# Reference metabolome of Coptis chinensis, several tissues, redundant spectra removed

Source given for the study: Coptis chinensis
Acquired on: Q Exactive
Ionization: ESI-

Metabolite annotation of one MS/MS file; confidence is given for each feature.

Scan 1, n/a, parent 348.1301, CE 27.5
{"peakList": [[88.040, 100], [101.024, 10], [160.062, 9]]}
C14H22NO9- fits the precursor and fragments; [M-H]- of C14H23NO9. Structure not assigned.

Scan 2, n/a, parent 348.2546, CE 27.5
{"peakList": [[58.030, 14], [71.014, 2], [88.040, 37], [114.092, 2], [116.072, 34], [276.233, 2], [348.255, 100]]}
Best ion formula, uncertain: C21H34NO3-.

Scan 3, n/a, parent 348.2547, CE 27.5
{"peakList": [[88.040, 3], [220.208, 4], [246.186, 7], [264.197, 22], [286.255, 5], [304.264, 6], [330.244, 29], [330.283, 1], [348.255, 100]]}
Likely formula C21H35NO3 ([M-H]-, ion C21H34NO3-).

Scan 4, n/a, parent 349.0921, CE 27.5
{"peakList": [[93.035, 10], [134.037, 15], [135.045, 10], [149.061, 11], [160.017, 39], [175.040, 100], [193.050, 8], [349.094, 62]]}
Likely formula C17H18O8 ([M-H]-, ion C17H17O8-). Class: Cinnamic acids and derivatives.

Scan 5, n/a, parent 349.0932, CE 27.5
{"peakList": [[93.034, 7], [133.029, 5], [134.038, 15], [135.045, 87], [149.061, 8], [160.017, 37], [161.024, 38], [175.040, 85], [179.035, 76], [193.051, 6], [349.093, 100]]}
Likely formula C17H18O8 ([M-H]-, ion C17H17O8-). Class: Cinnamic acids and derivatives.
Chance of each structure for C17H18O8 [M-H]-: O=C(C=Cc1ccc(O)c(O)c1)OC1CC(O)(C#CO)CC(O)C1O 17% | 3-Feruloyl-1,5-quinolactone, COc1cc(C=CC(=O)OC2CC3(O)CC(OC3=O)C2O)ccc1O 13% | 4-Feruloyl-1,5-quinolactone, COc1cc(C=CC(=O)OC2C(O)CC3(O)CC2OC3=O)ccc1O 9% | COc1cc(C=CC(=O)OC2CC3(O)CCC2(O)OC3=O)ccc1O 7% | COc1ccc(C=CC(=O)OC2CC3(O)CC(O)C2OC3=O)cc1O 6% | other 48%
